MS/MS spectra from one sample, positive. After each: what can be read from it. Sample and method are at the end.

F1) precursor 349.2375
Very strong, >50%: 109.101 [C8H13+]; 141.055 [C7H9O3+]; 191.180 [C14H23+]; 313.216 [C21H29O2+ (2 H2O lost)]; 331.227 [C21H31O3+ (H2O lost)]; 349.237 [C21H33O4+ precursor] | Strong, 20-50%: 81.070 [C6H9+]; 95.049 [C6H7O+]; 95.086 [C7H11+]; 107.086 [C8H11+]; 121.101 [C9H13+]; 123.044 [C7H7O2+]; 135.117 [C10H15+]; 189.164 [C14H21+]; 203.180 [C15H23+]; 221.117 [C13H17O3+]; 249.149 [C15H21O3+]; 295.206 [C21H27O+ (3 H2O lost)]
Assignment: The ion is C21H33O4+. Likely class: Prenol lipids. RT 6.7 min.

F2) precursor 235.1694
Very strong, >50%: 235.169 [C15H23O2+ precursor] | Medium, 5-20%: 57.070 [C4H9+]; 179.107 [C11H15O2+ (C4H8 lost)]; 191.070 | Weak, <5%: 93.070; 95.049; 123.044 [C7H7O2+]; 135.080; 161.096 [C11H13O+ (C4H10O lost)]; 175.075; 175.112 [C12H15O+ (C3H8O lost)]; 180.110; 185.060; 189.091; 192.074; 203.107; 217.086; 226.952
Assignment: C15H23O2+; most likely C15H22O2 as [M+H]+. No structure assigned. RT 6.7 min.
Chance of each structure for C15H22O2 [M+H]+: 3,5-Ditert-butyl-4-hydroxybenzaldehyde, CC(C)(C)c1cc(C=O)cc(C(C)(C)C)c1O 38%; 3,5-Di-tert-butylsalicylaldehyde, CC(C)(C)c1cc(C=O)c(O)c(C(C)(C)C)c1 19%; 3,5-Di-tert-butylbenzoic acid, CC(C)(C)c1cc(C(=O)O)cc(C(C)(C)C)c1 4%; other 39%

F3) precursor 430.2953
Very strong, >50%: 214.107 [C10H16NO4+]; 412.285 [C26H38NO3+ (H2O lost)] | Strong, 20-50%: 170.118 [C9H16NO2+]; 182.118 [C10H16NO2+] | Medium, 5-20%: 161.133 [C12H17+]; 163.148 [C12H19+]; 196.097 [C10H14NO3+]; 196.133 [C11H18NO2+]; 215.111; 269.190; 271.206; 316.227 [C20H30NO2+]; 340.227 [C22H30NO2+ (C4H10O2 lost)]; 358.238 [C22H32NO3+ (C4H8O lost)]; 388.285 [C24H38NO3+ (C2H2O lost)]; 394.274 [C26H36NO2+ (2 H2O lost)]; 413.289; 430.296 [C26H40NO4+ precursor]
Assignment: Level 2: C26H39NO4 | [M+H]+ | CCC(C)c1c(O)c(C(=O)C2C3C(C)CC(C)CC3C=CC2C2(C)OC2C)c(O)n1C Regioisomers cannot be ruled out by MS2. RT 6.7 min.

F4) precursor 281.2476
Very strong, >50%: 69.070 [C5H9+]; 81.070 [C6H9+]; 83.086 [C6H11+]; 95.086 [C7H11+]; 97.101 [C7H13+]; 109.101 [C8H13+]; 245.227 [C18H29+ (2 H2O lost)]; 263.237 [C18H31O+ (H2O lost)] | Strong, 20-50%: 55.055 [C4H7+]; 57.070 [C4H9+]; 67.054 [C5H7+]; 111.117 [C8H15+]; 121.101 [C9H13+]; 123.117 [C9H15+]; 133.101 [C10H13+]; 135.117 [C10H15+]; 147.117 [C11H15+]; 226.951
Assignment: The ion is C18H33O2+. Likely class: Fatty Acyls. RT 6.7 min.

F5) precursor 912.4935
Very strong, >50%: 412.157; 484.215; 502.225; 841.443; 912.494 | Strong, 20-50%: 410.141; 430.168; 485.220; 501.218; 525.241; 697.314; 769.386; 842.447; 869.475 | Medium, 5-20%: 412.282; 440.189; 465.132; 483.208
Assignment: No confident match or formula. RT 6.8 min.

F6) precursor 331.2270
Very strong, >50%: 109.101 [C8H13+]; 331.227 [C21H31O3+ precursor] | Strong, 20-50%: 81.070 [C6H9+]; 95.049 [C6H7O+]; 95.086 [C7H11+]; 107.086 [C8H11+]; 121.101 [C9H13+]; 123.044 [C7H7O2+]; 135.117 [C10H15+]; 141.055 [C7H9O3+]; 189.164 [C14H21+]; 191.180 [C14H23+]; 295.206 [C21H27O+ (2 H2O lost)]; 313.216 [C21H29O2+ (H2O lost)] | Medium, 5-20%: 149.133 [C11H17+]; 221.117 [C13H17O3+]; 231.138 [C15H19O2+]; 249.148 [C15H21O3+ (C6H10 lost)]
Assignment: The ion is C21H31O3+. Likely class: Prenol lipids. RT 6.8 min.

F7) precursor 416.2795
Very strong, >50%: 200.092 [C9H14NO4+]; 398.270 [C25H36NO3+ (H2O lost)] | Strong, 20-50%: 156.102 [C8H14NO2+]; 159.117 [C12H15+]; 168.102 [C9H14NO2+] | Medium, 5-20%: 119.086 [C9H11+]; 161.133 [C12H17+]; 173.133; 188.055; 199.148 [C15H19+]; 213.164 [C16H21+]; 214.107 [C10H16NO4+]; 229.195; 326.211 [C21H28NO2+ (C4H10O2 lost)]; 344.222 [C21H30NO3+ (C4H8O lost)]; 380.260; 399.273; 416.281 [C25H38NO4+ precursor]
Assignment: Level 3: related to the [M+H]+ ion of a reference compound, CCC(C)c1c(O)c(C(=O)C2C3C(C)CC(C)CC3C=CC2C2(C)OC2C)c(O)n1C, with -CH2 (-14.0157 Da). Likely C25H37NO4, observed as [M+H]+. The link is tentative. RT 6.8 min.

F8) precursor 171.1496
Very strong, >50%: 89.071 [C3H9N2O+ (C6H10 lost)]; 171.149 [C9H19N2O+ precursor] | Strong, 20-50%: 72.044 [C3H6NO+ (C6H13N lost)] | Medium, 5-20%: 83.086 [C6H11+ (C3H8N2O lost)]; 130.050 | Weak, <5%: 55.055 [C4H7+]; 57.070 [C4H9+]; 69.070 [C5H9+]; 81.070 [C6H9+ (C3H10N2O lost)]; 84.044 [C4H6NO+ (C5H13N lost)]; 99.081; 107.086 [C8H11+ (CH8N2O lost)]; 109.101 [C8H13+ (CH6N2O lost)]; 125.060; 125.096; 143.086; 148.977; 153.091
Assignment: C9H19N2O+; most likely C9H18N2O as [M+H]+. No structure assigned. RT 6.8 min.
Chance of each structure for C9H18N2O [M+H]+: 3-Cyclohexyl-1,1-dimethylurea, CN(C)C(=O)NC1CCCCC1 14%; other 86%

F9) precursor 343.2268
Very strong, >50%: 109.101 [C8H13+] | Strong, 20-50%: 95.049 [C6H7O+]; 123.044 [C7H7O2+]; 163.075 [C10H11O2+]; 343.227 [C22H31O3+ precursor] | Medium, 5-20%: 67.054 [C5H7+]; 105.034 [C7H5O+]; 107.086 [C8H11+]; 133.101 [C10H13+]; 145.101 [C11H13+]; 147.117 [C11H15+]; 155.070 [C8H11O3+]; 187.148 [C14H19+]; 189.164 [C14H21+]; 261.149 [C16H21O3+ (C6H10 lost)]; 293.190 [C21H25O+ (CH6O2 lost)]; 311.201 [C21H27O2+ (CH4O lost)]; 325.216 [C22H29O2+ (H2O lost)]
Assignment: The ion is C22H31O3+. Likely class: Prenol lipids. RT 6.8 min.

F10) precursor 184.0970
Very strong, >50%: 184.097 [C9H14NO3+ precursor] | Strong, 20-50%: 125.060 [C7H9O2+ (C2H5NO lost)]; 139.075 [C8H11O2+ (CH3NO lost)]; 167.070 [C9H11O3+ (NH3 lost)] | Medium, 5-20%: 166.086 [C9H12NO2+ (H2O lost)] | Weak, <5%: 72.081 [C4H10N+]; 81.070 [C6H9+]; 97.065 [C6H9O+ (C3H5NO2 lost)]; 111.080 [C7H11O+ (C2H3NO2 lost)]; 121.065 [C8H9O+ (CH5NO2 lost)]; 121.101; 124.076 [C7H10NO+ (C2H4O2 lost)]; 140.079; 141.055 [C7H9O3+ (C2H5N lost)]; 142.050 [C6H8NO3+ (C3H6 lost)]; 142.086 [C7H12NO2+ (C2H2O lost)]; 157.086 [C8H13O3+ (HCN lost)]; 167.106
Assignment: C9H14NO3+; most likely C9H13NO3 as [M+H]+. No structure assigned. RT 6.8 min.
Chance of each structure for C9H13NO3 [M+H]+: 3-Aipta, CC(=O)C1=C(O)C(C(C)C)NC1=O 15%; other 85%

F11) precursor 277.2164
Very strong, >50%: 277.216 [C18H29O2+ precursor] | Strong, 20-50%: 81.070 [C6H9+]; 93.070 [C7H9+]; 107.086 [C8H11+] | Medium, 5-20%: 67.054 [C5H7+]; 69.070 [C5H9+]; 79.054 [C6H7+]; 95.049 [C6H7O+]; 95.086 [C7H11+]; 105.070 [C8H9+]; 121.101 [C9H13+]; 133.101 [C10H13+]; 135.117 [C10H15+]; 147.117 [C11H15+]; 149.133 [C11H17+]; 151.112 [C10H15O+]; 161.133 [C12H17+]; 235.169 [C15H23O2+ (C3H6 lost)]
Assignment: The ion is C18H29O2+. RT 6.8 min.

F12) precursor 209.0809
Very strong, >50%: 151.039 [C8H7O3+ (C3H6O lost)]; 167.070 [C9H11O3+ (C2H2O lost)] | Strong, 20-50%: 154.050; 209.081 [C11H13O4+ precursor] | Medium, 5-20%: 84.960; 85.028 [C4H5O2+]; 112.039; 125.060 [C7H9O2+ (C4H4O2 lost)]; 149.060 [C9H9O2+ (C2H4O2 lost)]; 152.042; 164.070; 168.065; 182.081; 191.070 [C11H11O3+ (H2O lost)] | Weak, <5%: 143.997; 168.102; 177.055; 180.066
Assignment: C11H13O4+; most likely C11H12O4 as [M+H]+. No structure assigned. RT 6.9 min.
Chance of each structure for C11H12O4 [M+H]+: Cc1cc(O)cc2c1C(=O)CC(C)(O)O2 (in silico) 8%; 1-(2,4-dihydroxy-6-methylphenyl)butane-1,3-dione, CC(=O)CC(=O)c1c(C)cc(O)cc1O 7%; 2,5-dihydroxy-2,8-dimethyl-3H-chromen-4-one, Cc1ccc(O)c2c1OC(C)(O)CC2=O 3%; 2,5-dihydroxy-2,6-dimethyl-3H-chromen-4-one, Cc1ccc2c(c1O)C(=O)CC(C)(O)O2 3%; other 79%

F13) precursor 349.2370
Very strong, >50%: 109.101 [C8H13+]; 141.055 [C7H9O3+]; 313.216 [C21H29O2+ (2 H2O lost)]; 331.227 [C21H31O3+ (H2O lost)]; 349.237 [C21H33O4+ precursor] | Strong, 20-50%: 69.070 [C5H9+]; 81.070 [C6H9+]; 95.049 [C6H7O+]; 95.086 [C7H11+]; 107.086 [C8H11+]; 121.101 [C9H13+]; 123.044 [C7H7O2+]; 135.117 [C10H15+]; 189.164 [C14H21+]; 191.180 [C14H23+]; 203.180 [C15H23+]; 221.117 [C13H17O3+]; 295.206 [C21H27O+ (3 H2O lost)]
Assignment: The ion is C21H33O4+. Likely class: Prenol lipids. RT 6.9 min.

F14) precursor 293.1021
Very strong, >50%: 257.081 [C15H13O4+ (2 H2O lost)] | Strong, 20-50%: 229.086 [C14H13O3+ (CH2O2 + H2O lost)]; 275.091 [C15H15O5+ (H2O lost)] | Medium, 5-20%: 201.091 [C13H13O2+ (C2H4O4 lost)]; 239.070 [C15H11O3+ (3 H2O lost)]; 258.084; 293.102 [C15H17O6+ precursor] | Weak, <5%: 69.034; 197.060 [C13H9O2+ (C2H8O4 lost)]; 198.067; 203.107 [C13H15O2+ (C2H2O4 lost)]; 211.075 [C14H11O2+ (CH6O4 lost)]; 213.091 [C14H13O2+ (CH4O4 lost)]; 225.055 [C14H9O3+ (CH8O3 lost)]; 231.102 [C14H15O3+ (CH2O3 lost)]; 247.096 [C14H15O4+ (CH2O2 lost)]; 276.095
Assignment: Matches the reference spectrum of Altenuene. Formula C15H16O6, ion [M+H]+, structure COc1cc(O)c2c(c1)C1=CC(O)C(O)CC1(C)OC2=O. A positional isomer or stereoisomer could give the same spectrum. (Benzopyrans). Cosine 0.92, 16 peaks. RT 6.9 min.

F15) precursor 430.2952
Very strong, >50%: 214.107 [C10H16NO4+]; 412.285 [C26H38NO3+ (H2O lost)] | Strong, 20-50%: 170.118 [C9H16NO2+]; 182.118 [C10H16NO2+] | Medium, 5-20%: 161.132 [C12H17+]; 163.148 [C12H19+]; 196.097 [C10H14NO3+]; 196.133 [C11H18NO2+]; 213.164 [C16H21+]; 215.111; 225.164 [C17H21+]; 316.227 [C20H30NO2+]; 340.227 [C22H30NO2+ (C4H10O2 lost)]; 358.238 [C22H32NO3+ (C4H8O lost)]; 388.285 [C24H38NO3+ (C2H2O lost)]; 394.274 [C26H36NO2+ (2 H2O lost)]; 413.288; 430.295 [C26H40NO4+ precursor]
Assignment: [M+H]+ of C26H39NO4; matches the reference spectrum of CCC(C)c1c(O)c(C(=O)C2C3C(C)CC(C)CC3C=CC2C2(C)OC2C)c(O)n1C. Stereochemistry is not determined. RT 6.9 min.

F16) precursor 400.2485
Very strong, >50%: 201.164 [C15H21+] | Strong, 20-50%: 105.070 [C8H9+]; 107.086 [C8H11+]; 145.101 [C11H13+]; 196.097 [C10H14NO3+]; 400.245 [C24H34NO4+ precursor] | Medium, 5-20%: 81.070 [C6H9+]; 84.044 [C4H6NO+]; 93.070 [C7H9+]; 95.086 [C7H11+]; 109.101 [C8H13+]; 121.101 [C9H13+]; 159.117 [C12H15+]; 178.086 [C10H12NO2+]; 188.056; 200.092; 202.167; 382.235
Assignment: Tentative: Altersetin (C24H33NO4, [M+H]+), CC=CC=CC1C=CC2CC(C)CCC2C1(C)C(O)=C1C(=O)C(C(C)O)N=C1O, or a close isomer. The spectrum does not separate it from CC=CC=CC1C=CC2CC(C)CCC2C1(C)C(=O)c1c(O)[nH]c(C(C)O)c1O. Compound class: Pyrrolines. RT 6.9 min.

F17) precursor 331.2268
Very strong, >50%: 109.101 [C8H13+]; 313.216 [C21H29O2+ (H2O lost)]; 331.227 [C21H31O3+ precursor] | Strong, 20-50%: 81.070 [C6H9+]; 95.049 [C6H7O+]; 95.086 [C7H11+]; 107.086 [C8H11+]; 121.101 [C9H13+]; 123.044 [C7H7O2+]; 135.117 [C10H15+]; 141.055 [C7H9O3+]; 189.164 [C14H21+]; 191.180 [C14H23+]; 221.117 [C13H17O3+]; 295.206 [C21H27O+ (2 H2O lost)] | Medium, 5-20%: 69.070 [C5H9+]; 149.133 [C11H17+]; 231.138 [C15H19O2+]
Assignment: The ion is C21H31O3+. Likely class: Prenol lipids. RT 6.9 min.

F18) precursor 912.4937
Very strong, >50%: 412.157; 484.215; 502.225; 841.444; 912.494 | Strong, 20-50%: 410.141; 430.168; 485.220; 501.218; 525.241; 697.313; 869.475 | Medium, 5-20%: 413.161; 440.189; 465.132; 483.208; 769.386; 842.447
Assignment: Unknown. RT 6.9 min.

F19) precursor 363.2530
Very strong, >50%: 81.070 [C6H9+]; 95.086 [C7H11+]; 313.216 [C21H29O2+ (CH6O2 lost)]; 363.254 [C22H35O4+ precursor] | Strong, 20-50%: 69.070 [C5H9+]; 107.086 [C8H11+]; 109.101 [C8H13+]; 111.044 [C6H7O2+]; 121.101 [C9H13+]; 123.044 [C7H7O2+]; 123.117 [C9H15+]; 135.117 [C10H15+]; 137.133 [C10H17+]; 139.039 [C7H7O3+]; 153.055 [C8H9O3+]; 191.180 [C14H23+]; 295.207 [C21H27O+ (CH8O3 lost)]; 345.242 [C22H33O3+ (H2O lost)]
Assignment: The ion is C22H35O4+. Likely class: Prenol lipids. RT 6.9 min.

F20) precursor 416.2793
Very strong, >50%: 200.092 [C9H14NO4+]; 398.270 [C25H36NO3+ (H2O lost)] | Strong, 20-50%: 156.102 [C8H14NO2+]; 168.102 [C9H14NO2+] | Medium, 5-20%: 119.086 [C9H11+]; 159.117 [C12H15+]; 161.133 [C12H17+]; 163.148 [C12H19+]; 182.118 [C10H16NO2+]; 188.056; 199.148 [C15H19+]; 213.164 [C16H21+]; 214.107 [C10H16NO4+]; 326.211 [C21H28NO2+ (C4H10O2 lost)]; 344.222 [C21H30NO3+ (C4H8O lost)]; 380.260 [C25H34NO2+ (2 H2O lost)]; 399.273; 416.282 [C25H38NO4+ precursor]
Assignment: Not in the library, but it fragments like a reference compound (CCC(C)c1c(O)c(C(=O)C2C3C(C)CC(C)CC3C=CC2C2(C)OC2C)c(O)n1C) offset by -14.0157 = -CH2. Ion C25H38NO4+, neutral C25H37NO4. Suggests one CH2 fewer (demethylated form or lower homolog). The link is tentative. RT 7.0 min.

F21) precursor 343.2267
Very strong, >50%: 109.101 [C8H13+]; 123.044 [C7H7O2+]; 235.133 [C14H19O3+]; 343.227 [C22H31O3+ precursor] | Strong, 20-50%: 95.049 [C6H7O+]; 147.117 [C11H15+]; 155.070 [C8H11O3+]; 175.112 [C12H15O+]; 189.164 [C14H21+]; 203.107 [C13H15O2+]; 261.149 [C16H21O3+ (C6H10 lost)] | Medium, 5-20%: 81.070 [C6H9+]; 133.101 [C10H13+]; 145.101 [C11H13+]; 185.096 [C13H13O+]; 187.148 [C14H19+]; 287.164 [C18H23O3+ (C4H8 lost)]; 311.201 [C21H27O2+ (CH4O lost)]
Assignment: The ion is C22H31O3+. Likely class: Prenol lipids. RT 7.0 min.

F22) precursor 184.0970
Very strong, >50%: 184.097 [C9H14NO3+ precursor] | Strong, 20-50%: 125.060 [C7H9O2+ (C2H5NO lost)]; 139.075 [C8H11O2+ (CH3NO lost)]; 167.070 [C9H11O3+ (NH3 lost)] | Medium, 5-20%: 166.086 [C9H12NO2+ (H2O lost)] | Weak, <5%: 72.081 [C4H10N+]; 81.070 [C6H9+]; 97.065 [C6H9O+ (C3H5NO2 lost)]; 111.080 [C7H11O+ (C2H3NO2 lost)]; 121.065 [C8H9O+ (CH5NO2 lost)]; 121.101; 124.076 [C7H10NO+ (C2H4O2 lost)]; 140.079; 141.054 [C7H9O3+ (C2H5N lost)]; 142.050 [C6H8NO3+ (C3H6 lost)]; 142.086 [C7H12NO2+ (C2H2O lost)]; 157.086 [C8H13O3+ (HCN lost)]; 167.106
Assignment: C9H14NO3+; most likely C9H13NO3 as [M+H]+. No structure assigned. RT 7.0 min.
Chance of each structure for C9H13NO3 [M+H]+: 3-Aipta, CC(=O)C1=C(O)C(C(C)C)NC1=O 15%; other 85%

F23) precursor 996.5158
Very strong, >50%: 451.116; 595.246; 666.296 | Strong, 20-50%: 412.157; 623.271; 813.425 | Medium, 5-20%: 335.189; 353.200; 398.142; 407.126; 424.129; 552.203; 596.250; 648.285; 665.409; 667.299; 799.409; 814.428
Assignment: No confident match or formula. RT 7.0 min.

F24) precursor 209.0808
Very strong, >50%: 151.039 [C8H7O3+ (C3H6O lost)]; 167.070 [C9H11O3+ (C2H2O lost)] | Strong, 20-50%: 154.050; 191.070 [C11H11O3+ (H2O lost)]; 209.081 [C11H13O4+ precursor] | Medium, 5-20%: 85.028 [C4H5O2+]; 125.060 [C7H9O2+ (C4H4O2 lost)]; 149.060 [C9H9O2+ (C2H4O2 lost)]; 164.071; 168.064; 182.081 | Weak, <5%: 84.960; 112.039; 120.081; 149.096; 152.043; 163.112; 177.055
Assignment: C11H13O4+; most likely C11H12O4 as [M+H]+. No structure assigned. RT 7.0 min.
Chance of each structure for C11H12O4 [M+H]+: Cc1cc(O)cc2c1C(=O)CC(C)(O)O2 (in silico) 8%; 1-(2,4-dihydroxy-6-methylphenyl)butane-1,3-dione, CC(=O)CC(=O)c1c(C)cc(O)cc1O 7%; 2,5-dihydroxy-2,8-dimethyl-3H-chromen-4-one, Cc1ccc(O)c2c1OC(C)(O)CC2=O 3%; 2,5-dihydroxy-2,6-dimethyl-3H-chromen-4-one, Cc1ccc2c(c1O)C(=O)CC(C)(O)O2 3%; other 79%

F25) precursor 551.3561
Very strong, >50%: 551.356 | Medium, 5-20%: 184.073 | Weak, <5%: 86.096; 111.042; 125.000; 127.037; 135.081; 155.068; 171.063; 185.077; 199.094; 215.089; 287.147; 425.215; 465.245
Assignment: Unknown. RT 7.1 min.

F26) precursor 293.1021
Very strong, >50%: 257.081 [C15H13O4+ (2 H2O lost)] | Strong, 20-50%: 229.086 [C14H13O3+ (CH2O2 + H2O lost)]; 275.091 [C15H15O5+ (H2O lost)] | Medium, 5-20%: 201.091 [C13H13O2+ (C2H4O4 lost)]; 239.070 [C15H11O3+ (3 H2O lost)]; 258.084; 293.102 [C15H17O6+ precursor] | Weak, <5%: 69.034; 197.060 [C13H9O2+ (C2H8O4 lost)]; 198.067; 203.107 [C13H15O2+ (C2H2O4 lost)]; 211.076 [C14H11O2+ (CH6O4 lost)]; 213.091 [C14H13O2+ (CH4O4 lost)]; 225.055 [C14H9O3+ (CH8O3 lost)]; 231.102 [C14H15O3+ (CH2O3 lost)]; 247.097 [C14H15O4+ (CH2O2 lost)]; 276.095
Assignment: Level 2: Altenuene | C15H16O6 | [M+H]+ | COc1cc(O)c2c(c1)C1=CC(O)C(O)CC1(C)OC2=O. Compound class: Organoheterocyclic compounds / Benzopyrans. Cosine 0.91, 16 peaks. RT 7.1 min.

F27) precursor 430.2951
Very strong, >50%: 214.107 [C10H16NO4+]; 412.284 [C26H38NO3+ (H2O lost)] | Strong, 20-50%: 170.118 [C9H16NO2+]; 182.118 [C10H16NO2+]; 394.274 [C26H36NO2+ (2 H2O lost)] | Medium, 5-20%: 161.132 [C12H17+]; 163.148 [C12H19+]; 196.097 [C10H14NO3+]; 196.133 [C11H18NO2+]; 213.164 [C16H21+]; 225.164 [C17H21+]; 316.226 [C20H30NO2+]; 340.227 [C22H30NO2+ (C4H10O2 lost)]; 358.238 [C22H32NO3+ (C4H8O lost)]; 384.290 [C25H38NO2+ (CH2O2 lost)]; 388.285 [C24H38NO3+ (C2H2O lost)]; 413.288; 430.295 [C26H40NO4+ precursor]
Assignment: C26H39NO4, [M+H]+, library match (level 2). SMILES CCC(C)c1c(O)c(C(=O)C2C3C(C)CC(C)CC3C=CC2C2(C)OC2C)c(O)n1C Regioisomers cannot be ruled out by MS2. RT 7.1 min.

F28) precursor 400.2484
Very strong, >50%: 201.164 [C15H21+] | Strong, 20-50%: 105.070 [C8H9+]; 145.101 [C11H13+]; 196.097 [C10H14NO3+]; 400.245 [C24H34NO4+ precursor] | Medium, 5-20%: 81.070 [C6H9+]; 84.044 [C4H6NO+]; 93.070 [C7H9+]; 95.086 [C7H11+]; 107.086 [C8H11+]; 119.086 [C9H11+]; 152.034 [C7H6NO3+]; 159.117 [C12H15+]; 178.086 [C10H12NO2+]; 188.055; 200.092; 202.167; 382.235
Assignment: C24H33NO4, [M+H]+: Altersetin or an isomer (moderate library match). CC=CC=CC1C=CC2CC(C)CCC2C1(C)C(O)=C1C(=O)C(C(C)O)N=C1O Alternative with the same formula: CC=CC=CC1C=CC2CC(C)CCC2C1(C)C(=O)c1c(O)[nH]c(C(C)O)c1O. Compound class: Organoheterocyclic compounds > Pyrrolines. RT 7.1 min.

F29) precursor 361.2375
Very strong, >50%: 95.049 [C6H7O+]; 109.101 [C8H13+]; 123.044 [C7H7O2+]; 155.070 [C8H11O3+]; 189.164 [C14H21+]; 343.227 [C22H31O3+ (H2O lost)]; 361.238 [C22H33O4+ precursor] | Strong, 20-50%: 81.070 [C6H9+]; 95.086 [C7H11+]; 99.081 [C6H11O+]; 119.086 [C9H11+]; 121.101 [C9H13+]; 145.101 [C11H13+]; 147.117 [C11H15+]; 187.148 [C14H19+]; 201.164 [C15H21+]; 235.132 [C14H19O3+]; 311.200 [C21H27O2+ (CH6O2 lost)]
Assignment: The ion is C22H33O4+. Likely class: Prenol lipids. RT 7.1 min.

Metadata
Organism: Alternaria
MS platform: Q Exactive
Sample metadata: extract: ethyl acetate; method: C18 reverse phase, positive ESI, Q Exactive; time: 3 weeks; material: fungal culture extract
Title: Chemical and Genetic Fungal Diversity
